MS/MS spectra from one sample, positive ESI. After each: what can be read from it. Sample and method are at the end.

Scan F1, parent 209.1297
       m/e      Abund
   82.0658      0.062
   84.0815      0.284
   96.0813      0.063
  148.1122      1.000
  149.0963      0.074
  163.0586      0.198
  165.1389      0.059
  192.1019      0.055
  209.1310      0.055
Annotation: The ion is C11H17N2O2+. Retention time: 182 s.
Assigned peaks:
  209.1310 precursor
  192.1019 C11H14NO2+ (NH3 lost)
  165.1389 C10H17N2+ (CO2 lost)
  149.0963 C10H13O+ (CH4N2O lost)
  148.1122 C10H14N+ (CH3NO2 lost)
  96.0813 C6H10N+ (C5H7NO2 lost)
  84.0815 C5H10N+ (C6H7NO2 lost)
  82.0658 C5H8N+ (C6H9NO2 lost)

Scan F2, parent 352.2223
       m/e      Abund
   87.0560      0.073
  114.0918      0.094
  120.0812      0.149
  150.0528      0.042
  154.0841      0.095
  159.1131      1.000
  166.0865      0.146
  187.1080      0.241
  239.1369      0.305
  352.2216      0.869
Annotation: Likely formula C16H31N3O4 ([M+Na]+, ion C16H31N3NaO4+). Retention time: 210 s.
Assigned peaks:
  352.2216 precursor
  239.1369 C10H20N2NaO3+ (C6H11NO lost)
  187.1080 C8H15N2O3+ (C8H16NNaO lost)
  166.0865 C9H12NO2+ (C7H19N2NaO2 lost)
  159.1131 C7H15N2O2+ (C9H16NNaO2 lost)
  154.0841 C6H13NNaO2+ (C10H18N2O2 lost)
  150.0528 C6H9NNaO2+
  120.0812 C8H10N+
  114.0918 C6H12NO+
  87.0560 C3H7N2O+

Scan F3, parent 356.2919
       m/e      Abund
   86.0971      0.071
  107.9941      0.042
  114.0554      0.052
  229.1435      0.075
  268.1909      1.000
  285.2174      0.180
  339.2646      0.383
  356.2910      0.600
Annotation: Likely formula C19H37N3O3 ([M+H]+, ion C19H38N3O3+). Retention time: 204 s.
Assigned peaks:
  356.2910 precursor
  339.2646 C19H35N2O3+ (NH3 lost)
  285.2174 C15H29N2O3+ (C4H9N lost)
  268.1909 C15H26NO3+ (C4H12N2 lost)
  114.0554 C5H8NO2+
  86.0971 C5H12N+

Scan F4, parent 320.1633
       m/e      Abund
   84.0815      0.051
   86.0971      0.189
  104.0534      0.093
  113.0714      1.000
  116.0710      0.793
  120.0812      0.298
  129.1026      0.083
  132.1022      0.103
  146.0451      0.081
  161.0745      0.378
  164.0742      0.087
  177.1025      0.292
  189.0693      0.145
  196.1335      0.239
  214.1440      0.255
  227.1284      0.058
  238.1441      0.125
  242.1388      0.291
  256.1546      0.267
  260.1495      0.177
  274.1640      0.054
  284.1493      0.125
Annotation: Likely formula C13H25N3O4S ([M+H]+, ion C13H26N3O4S+). Likely class: Carboxylic acids and derivatives. Retention time: 198 s.
Structure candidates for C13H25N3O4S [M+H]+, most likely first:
  Gly-Met-Leu, CSCCC(NC(=O)CN)C(=O)NC(CC(C)C)C(=O)O (7%)
  Gly-Met-Ile, CCC(C)C(NC(=O)C(CCSC)NC(=O)CN)C(=O)O (5%)
  other (88%)
Assigned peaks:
  256.1546 C13H22NO4+ (H4N2S lost)
  242.1388 C12H20NO4+ (CH6N2S lost)
  238.1441 C13H20NO3+ (H6N2OS lost)
  227.1284 C12H19O4+ (CH7N3S lost)
  214.1440 C11H20NO3+ (C2H6N2OS lost)
  196.1335 C11H18NO2+ (C2H8N2O2S lost)
  189.0693 C7H13N2O2S+ (C6H13NO2 lost)
  177.1025 C10H13N2O+ (C3H13NO3S lost)
  164.0742 C6H14NO2S+ (C7H12N2O2 lost)
  161.0745 C6H13N2OS+ (C7H13NO3 lost)
  146.0451 C5H8NO4+ (C8H18N2S lost)
  132.1022 C6H14NO2+ (C7H12N2O2S lost)
  129.1026 C6H13N2O+ (C7H13NO3S lost)
  120.0812 C8H10N+
  116.0710 C5H10NO2+
  113.0714 C5H9N2O+
  104.0534 C4H10NS+
  86.0971 C5H12N+
  84.0815 C5H10N+

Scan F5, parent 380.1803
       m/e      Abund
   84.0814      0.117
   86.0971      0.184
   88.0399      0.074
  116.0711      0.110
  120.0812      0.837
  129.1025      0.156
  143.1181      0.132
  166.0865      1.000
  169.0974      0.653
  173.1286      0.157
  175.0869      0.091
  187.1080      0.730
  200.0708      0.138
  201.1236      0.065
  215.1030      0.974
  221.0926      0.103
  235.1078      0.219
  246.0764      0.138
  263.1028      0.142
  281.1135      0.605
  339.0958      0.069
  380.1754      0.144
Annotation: Likely formula C18H25N3O6 ([M+H]+, ion C18H26N3O6+). Retention time: 210 s.
Structure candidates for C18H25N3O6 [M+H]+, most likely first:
  Val-Asp-Phe, CC(C)C(N)C(=O)NC(CC(=O)O)C(=O)NC(Cc1ccccc1)C(=O)O (43%)
  other (57%)
Assigned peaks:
  281.1135 C13H17N2O5+ (C5H9NO lost)
  263.1028 C13H15N2O4+ (C5H11NO2 lost)
  246.0764 C13H12NO4+ (C5H14N2O2 lost)
  235.1078 C12H15N2O3+ (C6H11NO3 lost)
  221.0926 C11H13N2O3+ (C7H13NO3 lost)
  215.1030 C9H15N2O4+ (C9H11NO2 lost)
  201.1236 C9H17N2O3+ (C9H9NO3 lost)
  200.0708 C12H10NO2+ (C6H16N2O4 lost)
  187.1080 C8H15N2O3+ (C10H11NO3 lost)
  175.0869 C10H11N2O+
  173.1286 C8H17N2O2+
  169.0974 C8H13N2O2+
  166.0865 C9H12NO2+
  143.1181 C7H15N2O+
  129.1025 C6H13N2O+
  120.0812 C8H10N+
  116.0711 C5H10NO2+
  88.0399 C3H6NO2+
  86.0971 C5H12N+
  84.0814 C5H10N+

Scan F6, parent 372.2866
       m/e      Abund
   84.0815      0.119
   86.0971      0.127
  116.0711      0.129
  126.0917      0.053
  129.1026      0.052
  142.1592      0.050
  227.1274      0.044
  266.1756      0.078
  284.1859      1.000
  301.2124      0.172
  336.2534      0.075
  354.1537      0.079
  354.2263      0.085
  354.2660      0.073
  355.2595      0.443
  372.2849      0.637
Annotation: Likely formula C19H37N3O4 ([M+H]+, ion C19H38N3O4+). Retention time: 183 s.
Assigned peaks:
  372.2849 precursor
  355.2595 C19H35N2O4+ (NH3 lost)
  301.2124 C15H29N2O4+ (C4H9N lost)
  284.1859 C15H26NO4+ (C4H12N2 lost)
  227.1274 C12H19O4+ (C7H19N3 lost)
  142.1592 C9H20N+
  129.1026 C6H13N2O+
  126.0917 C7H12NO+
  116.0711 C5H10NO2+
  86.0971 C5H12N+
  84.0815 C5H10N+

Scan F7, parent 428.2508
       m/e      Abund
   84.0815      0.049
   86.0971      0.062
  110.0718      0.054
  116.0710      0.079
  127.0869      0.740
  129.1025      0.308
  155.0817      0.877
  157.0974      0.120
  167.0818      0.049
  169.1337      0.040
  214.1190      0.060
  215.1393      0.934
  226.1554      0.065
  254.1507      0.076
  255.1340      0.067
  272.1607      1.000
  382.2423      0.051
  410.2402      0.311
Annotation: Likely formula C19H33N5O6 ([M+H]+, ion C19H34N5O6+). Likely class: Polypeptides. Retention time: 185 s.
Structure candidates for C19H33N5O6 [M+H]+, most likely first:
  CC(C)C(NC(=O)C1CCCN1C(=O)CNC(=O)C(NC(=O)CN)C(C)C)C(=O)O (in silico) (19%)
  other (81%)
Assigned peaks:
  410.2402 C19H32N5O5+ (H2O lost)
  272.1607 C12H22N3O4+ (C7H12N2O2 lost)
  255.1340 C12H19N2O4+ (C7H15N3O2 lost)
  254.1507 C12H20N3O3+ (C7H14N2O3 lost)
  226.1554 C11H20N3O2+
  215.1393 C10H19N2O3+
  214.1190 C9H16N3O3+
  169.1337 C9H17N2O+
  167.0818 C8H11N2O2+
  157.0974 C7H13N2O2+
  155.0817 C7H11N2O2+
  129.1025 C6H13N2O+
  127.0869 C6H11N2O+
  116.0710 C5H10NO2+
  110.0718 C5H8N3+
  86.0971 C5H12N+
  84.0815 C5H10N+

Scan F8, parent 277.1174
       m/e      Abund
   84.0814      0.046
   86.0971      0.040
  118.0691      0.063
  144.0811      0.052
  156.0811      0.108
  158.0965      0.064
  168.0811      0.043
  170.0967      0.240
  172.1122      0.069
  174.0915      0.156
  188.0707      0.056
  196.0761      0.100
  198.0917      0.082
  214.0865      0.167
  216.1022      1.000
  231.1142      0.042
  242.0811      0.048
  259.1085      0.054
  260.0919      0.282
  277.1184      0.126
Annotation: The ion is C14H17N2O4+. Retention time: 195 s.
Structure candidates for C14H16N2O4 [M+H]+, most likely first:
  O=C(O)CC(NCCc1c[nH]c2ccccc12)C(=O)O (10%)
  other (90%)
Assigned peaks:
  277.1184 precursor
  260.0919 C14H14NO4+ (NH3 lost)
  259.1085 C14H15N2O3+ (H2O lost)
  242.0811 C14H12NO3+ (H2O + NH3 lost)
  231.1142 C13H15N2O2+ (CH2O2 lost)
  216.1022 C13H14NO2+ (CH3NO2 lost)
  214.0865 C13H12NO2+ (CH5NO2 lost)
  198.0917 C13H12NO+ (CH5NO3 lost)
  196.0761 C13H10NO+ (CH7NO3 lost)
  188.0707 C11H10NO2+ (C3H7NO2 lost)
  174.0915 C11H12NO+ (C3H5NO3 lost)
  172.1122 C12H14N+ (C2H3NO4 lost)
  170.0967 C12H12N+ (C2H5NO4 lost)
  168.0811 C12H10N+ (C2H7NO4 lost)
  158.0965 C11H12N+ (C3H5NO4 lost)
  156.0811 C11H10N+ (C3H7NO4 lost)
  144.0811 C10H10N+ (C4H7NO4 lost)
  86.0971 C5H12N+ (C9H5NO4 lost)
  84.0814 C5H10N+ (C9H7NO4 lost)

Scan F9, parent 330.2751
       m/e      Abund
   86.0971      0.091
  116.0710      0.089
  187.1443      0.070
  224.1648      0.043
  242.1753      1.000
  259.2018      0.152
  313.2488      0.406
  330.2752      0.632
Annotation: Likely formula C17H35N3O3 ([M+H]+, ion C17H36N3O3+). Retention time: 189 s.
Structure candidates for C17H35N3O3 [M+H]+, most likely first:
  NCCCCNCCCNC(=O)CCCCCCCCC(=O)O (in silico) (12%)
  NCCCNCCCCNC(=O)CCCCCCCCC(=O)O (in silico) (7%)
  other (81%)
Assigned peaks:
  330.2752 precursor
  313.2488 C17H33N2O3+ (NH3 lost)
  259.2018 C13H27N2O3+ (C4H9N lost)
  242.1753 C13H24NO3+ (C4H12N2 lost)
  187.1443 C9H19N2O2+ (C8H17NO lost)
  116.0710 C5H10NO2+
  86.0971 C5H12N+

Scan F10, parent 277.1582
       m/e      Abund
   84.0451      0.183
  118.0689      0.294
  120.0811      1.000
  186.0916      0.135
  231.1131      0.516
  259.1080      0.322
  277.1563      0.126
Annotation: Likely formula C12H24N2O3S ([M+H]+, ion C12H25N2O3S+). Likely class: Carboxylic acids and derivatives. Retention time: 185 s.
Structure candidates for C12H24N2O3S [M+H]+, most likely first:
  CCC(C)C(NC(=O)C(CCSC)NC)C(=O)O (in silico) (15%)
  CNC(CCSC)C(=O)NC(CC(C)C)C(=O)O (in silico) (4%)
  other (81%)
Assigned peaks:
  277.1563 precursor
  120.0811 C8H10N+ (C4H15NO3S lost)
  118.0689 C5H12NS+ (C7H13NO3 lost)
  84.0451 C4H6NO+ (C8H19NO2S lost)

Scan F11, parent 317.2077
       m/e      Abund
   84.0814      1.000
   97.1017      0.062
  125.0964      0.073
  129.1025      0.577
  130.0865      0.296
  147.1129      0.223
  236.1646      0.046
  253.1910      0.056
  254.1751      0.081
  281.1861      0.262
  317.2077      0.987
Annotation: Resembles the [M+H]+ spectrum of Lys-C8:0 (CCCCCCCC(=O)NC(CCCCN)C(=O)O, m/z 273.2173); the precursor differs by +CO2. Likely C15H28N2O5, observed as [M+H]+. Treat the relationship as a lead only. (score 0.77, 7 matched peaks). Retention time: 187 s.
Assigned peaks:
  317.2077 precursor
  254.1751 C14H24NO3+ (CH5NO2 lost)
  147.1129 C6H15N2O2+ (C9H14O3 lost)
  130.0865 C6H12NO2+ (C9H17NO3 lost)
  129.1025 C6H13N2O+ (C9H16O4 lost)
  84.0814 C5H10N+

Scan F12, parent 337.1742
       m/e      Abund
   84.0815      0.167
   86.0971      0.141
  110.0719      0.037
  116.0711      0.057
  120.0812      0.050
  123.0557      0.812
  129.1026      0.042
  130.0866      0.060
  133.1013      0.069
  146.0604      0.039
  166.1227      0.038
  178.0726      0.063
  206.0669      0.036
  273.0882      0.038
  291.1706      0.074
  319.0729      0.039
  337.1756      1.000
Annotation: The ion is C15H26N2NaO5+. This ion alone may not settle the call. Retention time: 200 s.
Assigned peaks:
  337.1756 precursor
  166.1227 C10H16NO+ (C5H10NNaO4 lost)
  146.0604 C9H8NO+ (C6H18NNaO4 lost)
  133.1013 C10H13+
  130.0866 C6H12NO2+
  129.1026 C6H13N2O+
  123.0557 C6H7N2O+
  120.0812 C8H10N+
  116.0711 C5H10NO2+
  86.0971 C5H12N+
  84.0815 C5H10N+

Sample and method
Organism or sample type: Mus musculus
Instrument: Q Exactive
Preparation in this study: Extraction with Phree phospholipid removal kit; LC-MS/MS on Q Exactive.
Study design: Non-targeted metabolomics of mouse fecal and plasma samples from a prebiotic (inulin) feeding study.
Material: feces
Treatment: inulin prebiotic
Extract: Phree phospholipid removal kit
Study: Plasma and Fecal Samples
